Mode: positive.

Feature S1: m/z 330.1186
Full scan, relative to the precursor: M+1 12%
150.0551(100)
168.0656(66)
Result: Likely formula C14H19NO8 ([M+H]+, ion C14H20NO8+). Elutes at 6.4 min. CE 30.
Assigned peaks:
150.0551 C8H8NO2+
168.0656 C8H10NO3+

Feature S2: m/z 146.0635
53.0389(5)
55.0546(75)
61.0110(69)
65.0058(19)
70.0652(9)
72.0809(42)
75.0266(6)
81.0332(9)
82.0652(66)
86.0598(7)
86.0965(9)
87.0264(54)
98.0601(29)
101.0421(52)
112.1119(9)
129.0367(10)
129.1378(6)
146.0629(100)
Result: The ion is C6H12NOS+. Likely class: Sulfoxides. Elutes at 6.4 min. CE 30.
Assigned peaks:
53.0389 C4H5+
55.0546 C4H7+
61.0110 C2H5S+
65.0058 CH5OS+
70.0652 C4H8N+
72.0809 C4H10N+
75.0266 C3H7S+
81.0332 C5H5O+
82.0652 C5H8N+
86.0598 C4H8NO+
86.0965 C5H12N+
87.0264 C4H7S+
98.0601 C5H8NO+
101.0421 C5H9S+
129.0367 C6H9OS+
146.0629 C6H12NOS+ (precursor)

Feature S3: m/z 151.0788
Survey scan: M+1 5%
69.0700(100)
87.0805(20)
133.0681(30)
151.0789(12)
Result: Likely formula C6H14O2S ([M+H]+, ion C6H15O2S+). Elutes at 6.4 min. CE 30.
Candidates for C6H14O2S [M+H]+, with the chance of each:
5-methylsulfinylpentan-1-ol, CS(=O)CCCCCO, p=0.22
CC(O)CC(C)S(C)=O (in silico), p=0.03
none of these, p=0.75
Assigned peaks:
69.0700 C5H9+
87.0805 C5H11O+
133.0681 C6H13OS+
151.0789 C6H15O2S+ (precursor)

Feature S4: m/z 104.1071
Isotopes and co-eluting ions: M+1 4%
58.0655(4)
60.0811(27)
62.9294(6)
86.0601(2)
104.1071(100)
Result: Choline, C[N+](C)(C)CCO; C5H14NO, [M]+. No standard was run. Likely class: Organonitrogen compounds. Elutes at 6.4 min. CE 30.
Candidates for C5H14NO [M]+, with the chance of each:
Choline, C[N+](C)(C)CCO, p=0.91
none of these, p=0.09
Assigned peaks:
58.0655 C3H8N+ dimethyliminium
60.0811 C3H10N+ protonated trimethylamine
104.1071 C5H14NO+ (precursor)

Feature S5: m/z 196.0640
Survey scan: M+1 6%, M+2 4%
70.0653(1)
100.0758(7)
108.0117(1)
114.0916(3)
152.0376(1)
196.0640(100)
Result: Neutral formula C6H13NO4S ([M+H]+); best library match MES, SMILES C1COCCN1CCS(=O)(=O)O. Class: Oxazinanes. Elutes at 6.4 min. CE 30.
Assigned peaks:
70.0653 C4H8N+
100.0758 C5H10NO+ methylene-morpholinium
108.0117 C2H6NO2S+
114.0916 C6H12NO+ (piece *CCN1CCOCC1)
152.0376 C4H10NO3S+
196.0640 C6H14NO4S+ (precursor)

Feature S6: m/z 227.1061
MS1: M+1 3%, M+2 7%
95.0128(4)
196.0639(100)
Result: C7H19N2O4S+ fits the precursor and fragments; [M+H]+ of C7H18N2O4S. Structure not assigned. Elutes at 6.4 min. CE 30.
Assigned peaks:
95.0128 C5H3O2+
196.0639 C6H14NO4S+

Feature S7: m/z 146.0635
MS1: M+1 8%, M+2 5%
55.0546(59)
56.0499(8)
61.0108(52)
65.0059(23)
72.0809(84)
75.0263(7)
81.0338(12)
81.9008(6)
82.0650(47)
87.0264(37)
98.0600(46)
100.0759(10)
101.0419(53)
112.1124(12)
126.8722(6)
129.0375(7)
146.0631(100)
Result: The ion is C6H12NOS+. Likely class: Sulfoxides. Elutes at 6.4 min. CE 30.
Assigned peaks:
55.0546 C4H7+
56.0499 C3H6N+
61.0108 C2H5S+
65.0059 CH5OS+
72.0809 C4H10N+
75.0263 C3H7S+
81.0338 C5H5O+
82.0650 C5H8N+
87.0264 C4H7S+
98.0600 C5H8NO+
100.0759 C5H10NO+
101.0419 C5H9S+
129.0375 C6H9OS+
146.0631 C6H12NOS+ (precursor)

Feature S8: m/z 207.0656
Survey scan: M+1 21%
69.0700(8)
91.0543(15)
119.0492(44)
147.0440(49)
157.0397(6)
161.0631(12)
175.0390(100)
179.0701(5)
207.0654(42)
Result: The ion is C11H11O4+. Likely class: Cinnamic acids and derivatives. Elutes at 6.4 min. CE 30.
Assigned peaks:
91.0543 C7H7+
119.0492 C8H7O+
147.0440 C9H7O2+
175.0390 C10H7O3+
179.0701 C10H11O3+
207.0654 C11H11O4+ (precursor)

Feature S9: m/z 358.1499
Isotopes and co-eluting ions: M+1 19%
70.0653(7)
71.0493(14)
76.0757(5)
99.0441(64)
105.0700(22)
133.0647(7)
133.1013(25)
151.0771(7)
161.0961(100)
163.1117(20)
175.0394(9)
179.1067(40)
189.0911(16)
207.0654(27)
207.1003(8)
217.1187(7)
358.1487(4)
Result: Likely formula C16H20O8 ([M+NH4]+, ion C16H24NO8+). Elutes at 6.4 min. CE 30.
Assigned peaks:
71.0493 C4H7O+
99.0441 C5H7O2+
105.0700 C8H9+
133.0647 C9H9O+
133.1013 C10H13+
161.0961 C11H13O+
163.1117 C11H15O+
175.0394 C10H7O3+
179.1067 C11H15O2+
189.0911 C12H13O2+
207.0654 C11H11O4+
358.1487 C16H24NO8+ (precursor)

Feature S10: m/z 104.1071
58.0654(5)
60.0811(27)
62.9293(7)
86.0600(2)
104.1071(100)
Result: Choline, C[N+](C)(C)CCO; C5H14NO, [M]+. No standard was run. Likely class: Organonitrogen compounds. Elutes at 6.4 min. CE 30.
Candidates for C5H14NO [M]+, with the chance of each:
Choline, C[N+](C)(C)CCO, p=0.91
none of these, p=0.09
Assigned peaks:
58.0654 C3H8N+ dimethyliminium
60.0811 C3H10N+ protonated trimethylamine
104.1071 C5H14NO+ (precursor)

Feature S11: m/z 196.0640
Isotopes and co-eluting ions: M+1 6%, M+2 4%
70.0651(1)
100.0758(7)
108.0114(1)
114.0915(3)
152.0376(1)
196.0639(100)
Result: [M+H]+, C6H13NO4S, C1COCCN1CCS(=O)(=O)O, MES [level 2]. Class: Oxazinanes. Possibly an in-source product of S6. Elutes at 6.5 min. CE 30.
Assigned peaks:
70.0651 C4H8N+
100.0758 C5H10NO+ methylene-morpholinium
108.0114 C2H6NO2S+
114.0915 C6H12NO+ (piece *CCN1CCOCC1)
152.0376 C4H10NO3S+
196.0639 C6H14NO4S+ (precursor)

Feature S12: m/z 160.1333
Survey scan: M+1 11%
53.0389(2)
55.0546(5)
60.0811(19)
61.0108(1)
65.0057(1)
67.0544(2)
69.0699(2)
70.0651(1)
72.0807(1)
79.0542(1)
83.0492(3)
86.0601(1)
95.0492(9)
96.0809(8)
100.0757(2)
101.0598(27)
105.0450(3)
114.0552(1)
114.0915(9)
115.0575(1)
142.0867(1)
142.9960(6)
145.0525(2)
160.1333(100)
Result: The ion is C8H18NO2+. Elutes at 6.5 min. CE 30.
Assigned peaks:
53.0389 C4H5+
55.0546 C4H7+
60.0811 C3H10N+
67.0544 C5H7+
69.0699 C5H9+
70.0651 C4H8N+
79.0542 C6H7+
83.0492 C5H7O+
96.0809 C6H10N+
100.0757 C5H10NO+
101.0598 C5H9O2+
114.0915 C6H12NO+
160.1333 C8H18NO2+ (precursor)

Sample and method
Sample origin: Arabidopsis thaliana
Acquired on: Thermo Q Exactive HF hybrid Orbitrap
Material: plant tissue
Method: HILIC amide, positive mode
Title: Arabidopsis Nit1 knockout metabolomics
